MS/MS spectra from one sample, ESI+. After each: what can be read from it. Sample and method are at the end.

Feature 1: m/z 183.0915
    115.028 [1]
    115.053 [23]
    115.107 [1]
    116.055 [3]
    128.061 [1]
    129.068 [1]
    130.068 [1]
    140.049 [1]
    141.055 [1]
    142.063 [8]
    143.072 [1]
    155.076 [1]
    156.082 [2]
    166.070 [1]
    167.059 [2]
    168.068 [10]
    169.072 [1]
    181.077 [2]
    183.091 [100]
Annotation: The ion is C12H11N2+. Class: Harmala alkaloids. Eluted at 3.3 min.
Peak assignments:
  115.053 C9H7+ (C3H4N2 lost)
  129.068 C10H9+ (C2H2N2 lost)
  140.049 C10H6N+ (C2H5N lost)
  142.063 C10H8N+ (C2H3N lost)
  167.059 C11H7N2+ (CH4 lost)
  183.091 precursor

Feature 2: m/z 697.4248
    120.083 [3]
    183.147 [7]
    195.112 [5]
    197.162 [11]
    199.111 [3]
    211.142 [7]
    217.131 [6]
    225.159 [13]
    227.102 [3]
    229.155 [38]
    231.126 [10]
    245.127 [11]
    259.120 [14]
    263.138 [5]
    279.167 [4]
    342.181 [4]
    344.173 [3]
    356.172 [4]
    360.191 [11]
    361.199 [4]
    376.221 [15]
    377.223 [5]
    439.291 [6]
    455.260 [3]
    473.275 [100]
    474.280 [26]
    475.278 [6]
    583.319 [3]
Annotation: Likely formula C37H56N6O7 ([M+H]+, ion C37H57N6O7+). Class: Polypeptides. Eluted at 5.9 min.
Peak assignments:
  183.147 C10H19N2O+
  195.112 C10H15N2O2+
  211.142 C11H19N2O2+
  225.159 C12H21N2O2+
  229.155 C11H21N2O3+
  245.127 C14H17N2O2+
  263.138 C14H19N2O3+
  360.191 C19H26N3O4+
  376.221 C20H30N3O4+

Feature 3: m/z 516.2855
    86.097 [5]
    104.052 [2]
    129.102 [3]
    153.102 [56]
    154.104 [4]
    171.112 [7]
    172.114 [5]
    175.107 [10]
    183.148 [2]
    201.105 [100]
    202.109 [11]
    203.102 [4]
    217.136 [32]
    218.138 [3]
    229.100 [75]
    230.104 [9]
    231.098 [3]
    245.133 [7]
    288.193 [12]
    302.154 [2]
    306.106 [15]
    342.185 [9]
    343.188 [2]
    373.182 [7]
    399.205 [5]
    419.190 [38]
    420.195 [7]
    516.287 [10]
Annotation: Likely formula C23H41N5O6S ([M+H]+, ion C23H42N5O6S+). Class: Polypeptides. Eluted at 3.7 min.
Peak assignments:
  86.097 C5H12N+
  153.102 C8H13N2O+
  171.112 C8H15N2O2+
  172.114 C9H18NS+
  175.107 C7H15N2O3+
  201.105 C9H17N2OS+
  217.136 C10H21N2OS+
  399.205 C18H31N4O4S+
  516.287 precursor
Structure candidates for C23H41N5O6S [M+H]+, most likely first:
  CSCCC(NC(=O)C1CCCN1)C(=O)NC(CC(C)C)C(=O)NCC(=O)NC(C(=O)O)C(C)C (in silico), p=16%
  none of these, p=84%

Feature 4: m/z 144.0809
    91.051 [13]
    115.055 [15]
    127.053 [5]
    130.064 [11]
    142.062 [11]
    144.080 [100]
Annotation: The ion is C10H10N+. Eluted at 6.4 min.
Peak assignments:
  115.055 C9H7+ (CH3N lost)
  127.053 C10H7+ (NH3 lost)
  130.064 C9H8N+ (CH2 lost)
  144.080 precursor

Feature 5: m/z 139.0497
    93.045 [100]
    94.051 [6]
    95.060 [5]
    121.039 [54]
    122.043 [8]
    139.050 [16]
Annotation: Level 2: Urocanic acid | C6H6N2O2 | [M+H]+ | O=C(O)C=Cc1cnc[nH]1. Class: Azoles. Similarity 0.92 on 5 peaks. Eluted at 0.3 min.
Peak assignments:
  93.045 C5H5N2+ (CH2O2 lost)
  95.060 C5H7N2+ (CO2 lost)
  121.039 C6H5N2O+ (H2O lost)
  139.050 precursor

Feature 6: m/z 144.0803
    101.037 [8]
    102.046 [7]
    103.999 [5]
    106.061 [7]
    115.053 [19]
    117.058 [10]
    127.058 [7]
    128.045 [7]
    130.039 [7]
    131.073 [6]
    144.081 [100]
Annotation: The ion is C10H10N+. Eluted at 7.4 min.
Peak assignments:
  101.037 C8H5+ (C2H5N lost)
  115.053 C9H7+ (CH3N lost)
  144.081 precursor

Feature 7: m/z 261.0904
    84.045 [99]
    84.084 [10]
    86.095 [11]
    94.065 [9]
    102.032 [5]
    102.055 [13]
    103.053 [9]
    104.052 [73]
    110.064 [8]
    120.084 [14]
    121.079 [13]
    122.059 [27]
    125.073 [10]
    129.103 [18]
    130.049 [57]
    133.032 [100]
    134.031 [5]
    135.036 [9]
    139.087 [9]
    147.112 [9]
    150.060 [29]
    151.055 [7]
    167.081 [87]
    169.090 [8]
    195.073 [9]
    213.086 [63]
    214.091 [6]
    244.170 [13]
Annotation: Formula C10H16N2O4S, ion [M+H]+. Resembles PyroGlu-Met (CSCCC(NC(=O)C1CCC(=O)N1)C(=O)O) but not peak for peak; possibly an isomer. Class: Organic acids and derivatives > Carboxylic acids and derivatives. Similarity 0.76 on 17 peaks. Eluted at 1.1 min.
Peak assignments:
  84.045 C4H6NO+
  86.095 C5H12N+
  94.065 C6H8N+
  102.055 C4H8NO2+
  104.052 C4H10NS+
  120.084 C5H14NS+
  122.059 C7H8NO+
  130.049 C5H8NO3+
  133.032 C5H9O2S+
  139.087 C7H11N2O+
  167.081 C8H11N2O2+ (C2H6O2S lost)
  213.086 C9H13N2O4+ (CH4S lost)

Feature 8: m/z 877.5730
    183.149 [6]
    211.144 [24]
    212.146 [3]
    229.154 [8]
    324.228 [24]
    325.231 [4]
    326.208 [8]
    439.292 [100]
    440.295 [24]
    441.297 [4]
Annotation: The ion is C44H77N8O10+. Class: Polypeptides. Eluted at 3.9 min.
Peak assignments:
  183.149 C10H19N2O+
  211.144 C11H19N2O2+
  229.154 C11H21N2O3+
  324.228 C17H30N3O3+

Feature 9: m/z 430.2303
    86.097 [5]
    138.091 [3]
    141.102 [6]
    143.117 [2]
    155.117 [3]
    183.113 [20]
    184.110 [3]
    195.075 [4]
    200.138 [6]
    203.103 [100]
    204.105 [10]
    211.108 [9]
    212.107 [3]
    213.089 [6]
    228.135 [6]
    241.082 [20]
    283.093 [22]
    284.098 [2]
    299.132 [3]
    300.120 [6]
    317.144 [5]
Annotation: Likely formula C18H31N5O7 ([M+H]+, ion C18H32N5O7+). Class: Polypeptides. Eluted at 0.4 min.
Peak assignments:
  86.097 C5H12N+
  141.102 C7H13N2O+
  183.113 C9H15N2O2+
  200.138 C9H18N3O2+
  203.103 C8H15N2O4+
  211.108 C10H15N2O3+
  241.082 C10H13N2O5+
  283.093 C12H15N2O6+
  317.144 C12H21N4O6+

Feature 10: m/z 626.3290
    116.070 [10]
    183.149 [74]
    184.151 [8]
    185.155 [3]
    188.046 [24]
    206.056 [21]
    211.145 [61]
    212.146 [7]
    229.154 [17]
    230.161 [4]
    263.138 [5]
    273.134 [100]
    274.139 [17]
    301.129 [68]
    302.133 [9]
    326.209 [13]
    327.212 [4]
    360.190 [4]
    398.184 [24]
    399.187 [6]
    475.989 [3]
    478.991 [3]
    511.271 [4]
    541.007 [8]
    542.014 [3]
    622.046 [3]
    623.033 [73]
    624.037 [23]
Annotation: Likely formula C31H43N7O7 ([M+H]+, ion C31H44N7O7+). Eluted at 6.0 min.
Peak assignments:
  116.070 C5H10NO2+
  183.149 C10H19N2O+
  188.046 C9H6N3O2+
  206.056 C9H8N3O3+
  211.145 C11H19N2O2+
  229.154 C11H21N2O3+
  263.138 C14H19N2O3+
  398.184 C20H24N5O4+

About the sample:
Species: Staphylococcus aureus
Acquired on: impact
Sample: method: positive polarity, MS2; medium: CA-MHB; strain: TCH1516; time: 4.0 h
Dataset: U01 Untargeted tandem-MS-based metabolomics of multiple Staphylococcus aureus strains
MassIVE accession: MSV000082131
